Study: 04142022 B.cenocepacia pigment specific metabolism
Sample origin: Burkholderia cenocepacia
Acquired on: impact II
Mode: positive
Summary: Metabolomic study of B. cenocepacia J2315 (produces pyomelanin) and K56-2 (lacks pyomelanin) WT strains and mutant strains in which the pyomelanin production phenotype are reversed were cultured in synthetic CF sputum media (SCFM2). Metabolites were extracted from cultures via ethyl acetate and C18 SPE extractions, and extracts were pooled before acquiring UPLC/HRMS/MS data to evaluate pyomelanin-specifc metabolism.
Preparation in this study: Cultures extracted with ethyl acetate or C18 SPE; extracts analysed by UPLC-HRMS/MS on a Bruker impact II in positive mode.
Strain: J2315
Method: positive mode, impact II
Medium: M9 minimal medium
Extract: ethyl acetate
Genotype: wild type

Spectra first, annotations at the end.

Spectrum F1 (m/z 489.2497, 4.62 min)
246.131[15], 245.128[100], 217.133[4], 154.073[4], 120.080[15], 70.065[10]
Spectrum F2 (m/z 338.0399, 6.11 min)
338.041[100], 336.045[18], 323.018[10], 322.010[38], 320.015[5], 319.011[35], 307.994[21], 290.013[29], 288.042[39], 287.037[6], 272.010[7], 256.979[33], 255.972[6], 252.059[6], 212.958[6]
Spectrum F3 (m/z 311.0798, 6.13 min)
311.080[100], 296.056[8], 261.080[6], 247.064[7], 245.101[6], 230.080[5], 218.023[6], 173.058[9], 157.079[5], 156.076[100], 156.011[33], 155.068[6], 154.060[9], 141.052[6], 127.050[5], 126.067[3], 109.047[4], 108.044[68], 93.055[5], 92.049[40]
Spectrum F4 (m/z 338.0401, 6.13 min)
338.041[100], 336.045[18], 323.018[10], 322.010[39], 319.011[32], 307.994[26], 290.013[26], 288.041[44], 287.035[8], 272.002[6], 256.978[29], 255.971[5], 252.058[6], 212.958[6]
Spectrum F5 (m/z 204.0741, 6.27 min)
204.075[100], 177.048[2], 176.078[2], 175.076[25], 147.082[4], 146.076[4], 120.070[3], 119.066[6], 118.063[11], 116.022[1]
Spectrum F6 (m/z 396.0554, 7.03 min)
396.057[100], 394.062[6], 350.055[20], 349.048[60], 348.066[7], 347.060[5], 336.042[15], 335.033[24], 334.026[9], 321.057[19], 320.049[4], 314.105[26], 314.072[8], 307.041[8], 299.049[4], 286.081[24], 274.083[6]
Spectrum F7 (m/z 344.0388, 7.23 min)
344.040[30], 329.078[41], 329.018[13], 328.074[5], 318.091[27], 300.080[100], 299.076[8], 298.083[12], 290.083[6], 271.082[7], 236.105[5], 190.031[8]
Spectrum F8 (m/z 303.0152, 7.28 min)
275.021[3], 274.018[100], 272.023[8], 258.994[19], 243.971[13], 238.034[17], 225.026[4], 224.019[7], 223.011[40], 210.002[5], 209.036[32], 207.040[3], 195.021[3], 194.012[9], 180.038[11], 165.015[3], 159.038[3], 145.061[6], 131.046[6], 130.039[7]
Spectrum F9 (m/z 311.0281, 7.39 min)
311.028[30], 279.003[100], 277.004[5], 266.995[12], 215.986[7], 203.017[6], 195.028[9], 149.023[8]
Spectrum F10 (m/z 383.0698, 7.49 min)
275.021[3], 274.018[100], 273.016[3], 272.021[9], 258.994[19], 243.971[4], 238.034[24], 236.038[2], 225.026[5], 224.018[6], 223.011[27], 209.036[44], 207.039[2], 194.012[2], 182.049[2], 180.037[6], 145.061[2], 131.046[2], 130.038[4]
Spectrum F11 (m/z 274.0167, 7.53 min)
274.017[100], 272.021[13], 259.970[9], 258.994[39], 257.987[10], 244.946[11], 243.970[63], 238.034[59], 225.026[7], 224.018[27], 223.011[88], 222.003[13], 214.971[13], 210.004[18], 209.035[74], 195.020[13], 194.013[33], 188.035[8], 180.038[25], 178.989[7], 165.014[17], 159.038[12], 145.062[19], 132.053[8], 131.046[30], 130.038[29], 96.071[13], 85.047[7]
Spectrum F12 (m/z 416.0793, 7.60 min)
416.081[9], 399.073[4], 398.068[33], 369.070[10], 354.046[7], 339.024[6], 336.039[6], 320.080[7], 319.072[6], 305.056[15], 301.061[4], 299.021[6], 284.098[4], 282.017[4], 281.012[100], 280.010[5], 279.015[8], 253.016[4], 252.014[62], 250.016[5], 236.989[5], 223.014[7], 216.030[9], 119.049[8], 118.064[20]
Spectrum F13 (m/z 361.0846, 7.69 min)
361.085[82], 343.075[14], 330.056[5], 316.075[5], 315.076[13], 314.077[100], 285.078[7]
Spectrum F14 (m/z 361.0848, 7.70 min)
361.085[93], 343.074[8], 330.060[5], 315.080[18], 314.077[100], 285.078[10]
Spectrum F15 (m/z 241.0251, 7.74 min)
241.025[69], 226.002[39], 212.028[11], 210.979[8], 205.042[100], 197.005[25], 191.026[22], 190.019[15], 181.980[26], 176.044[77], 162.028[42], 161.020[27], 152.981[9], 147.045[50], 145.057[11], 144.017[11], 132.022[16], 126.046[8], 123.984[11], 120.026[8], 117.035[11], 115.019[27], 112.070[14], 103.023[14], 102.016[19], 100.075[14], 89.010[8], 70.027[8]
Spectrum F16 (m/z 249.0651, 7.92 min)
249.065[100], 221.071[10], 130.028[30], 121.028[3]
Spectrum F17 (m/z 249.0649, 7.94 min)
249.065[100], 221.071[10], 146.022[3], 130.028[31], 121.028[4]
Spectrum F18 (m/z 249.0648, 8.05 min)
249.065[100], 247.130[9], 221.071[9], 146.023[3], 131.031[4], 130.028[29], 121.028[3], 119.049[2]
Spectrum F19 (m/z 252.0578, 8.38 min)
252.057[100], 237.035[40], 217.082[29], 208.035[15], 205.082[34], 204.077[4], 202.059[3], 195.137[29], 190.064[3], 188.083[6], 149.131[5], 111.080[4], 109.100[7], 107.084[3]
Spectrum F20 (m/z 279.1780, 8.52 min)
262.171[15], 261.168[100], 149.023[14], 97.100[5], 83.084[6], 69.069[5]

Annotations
F1 (489.2497): The ion is C28H33N4O4+. Class: Carboxylic acids and derivatives. Confidence 1.00.
Fragment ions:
- 245.128 C14H17N2O2+
- 120.080 C8H10N+
- 70.065 C4H8N+
F2 (338.0399): Unknown.
F3 (311.0798): Neutral formula C12H14N4O4S ([M+H]+); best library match Sulfadimethoxine, SMILES COc1cc(NS(=O)(=O)c2ccc(N)cc2)nc(OC)n1. Could also be Sulfadoxine (COc1ncnc(NS(=O)(=O)c2ccc(N)cc2)c1OC). Class: Benzene and substituted derivatives.
Fragment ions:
- 311.080 C12H15N4O4S+ precursor
- 218.023 C6H8N3O4S+ loss of C6H7N
- 156.076 C6H10N3O2+ loss of C6H5NO2S
- 156.011 C6H6NO2S+ loss of C6H9N3O2
- 154.060 C6H8N3O2+ loss of C6H7NO2S
- 127.050 C5H7N2O2+ loss of C7H8N2O2S
- 126.067 C5H8N3O+ loss of C7H7NO3S
- 108.044 C6H6NO+
- 93.055 C3H9O3+
- 92.049 C6H6N+
F4 (338.0401): Unknown.
F5 (204.0741): No annotation.
F6 (396.0554): Not annotated.
F7 (344.0388): No confident match or formula.
F8 (303.0152): Not annotated.
F9 (311.0281): Unassigned.
F10 (383.0698): Not annotated.
F11 (274.0167): No confident match or formula.
F12 (416.0793): Precursor ion composition C15H12FN9O3P+; no structure assigned.
Fragment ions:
- 416.081 C15H12FN9O3P+ precursor
- 118.064 C8H8N+
F13 (361.0846): No confident match or formula.
F14 (361.0848): Best formula C18H17FN2OS2 as [M+H]+; not identified further.
Fragment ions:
- 361.085 C18H18FN2OS2+ precursor
- 343.074 C18H16FN2S2+ loss of H2O
- 314.077 C18H18OS2+•
F15 (241.0251): No confident match or formula.
F16 (249.0651): Tryptanthrin, O=C1c2ccccc2-n2c1nc1ccccc1c2=O; C15H8N2O2, [M+H]+. No standard was run. Class: Diazanaphthalenes. Confidence 0.96.
Structure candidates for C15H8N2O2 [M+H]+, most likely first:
- Tryptanthrin, O=C1c2ccccc2-n2c1nc1ccccc1c2=O: 0.96
- not listed: 0.04
Fragment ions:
- 249.065 C15H9N2O2+ precursor
- 221.071 C14H9N2O+ loss of CO
- 121.028 C7H5O2+ loss of C8H4N2
F17 (249.0649): Tryptanthrin, O=C1c2ccccc2-n2c1nc1ccccc1c2=O; C15H8N2O2, [M+H]+. No standard was run. Class: Diazanaphthalenes. Confidence 0.96.
Structure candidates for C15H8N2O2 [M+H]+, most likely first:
- Tryptanthrin, O=C1c2ccccc2-n2c1nc1ccccc1c2=O: 0.96
- not listed: 0.04
Fragment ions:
- 249.065 C15H9N2O2+ precursor
- 221.071 C14H9N2O+ loss of CO
- 121.028 C7H5O2+ loss of C8H4N2
F18 (249.0648): Tryptanthrin, O=C1c2ccccc2-n2c1nc1ccccc1c2=O; C15H8N2O2, [M+H]+. No standard was run. Class: Diazanaphthalenes.
Structure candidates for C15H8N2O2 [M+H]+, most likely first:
- Tryptanthrin, O=C1c2ccccc2-n2c1nc1ccccc1c2=O: 0.94
- not listed: 0.06
Fragment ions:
- 249.065 C15H9N2O2+ precursor
- 221.071 C14H9N2O+ loss of CO
- 121.028 C7H5O2+ loss of C8H4N2
F19 (252.0578): No annotation.
F20 (279.1780): Formula only (level 4): C13H26O6, [M+H]+.
Fragment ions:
- 261.168 C13H25O5+ loss of H2O
- 97.100 C7H13+ loss of C6H14O6
- 83.084 C6H11+ loss of C7H16O6
- 69.069 C5H9+
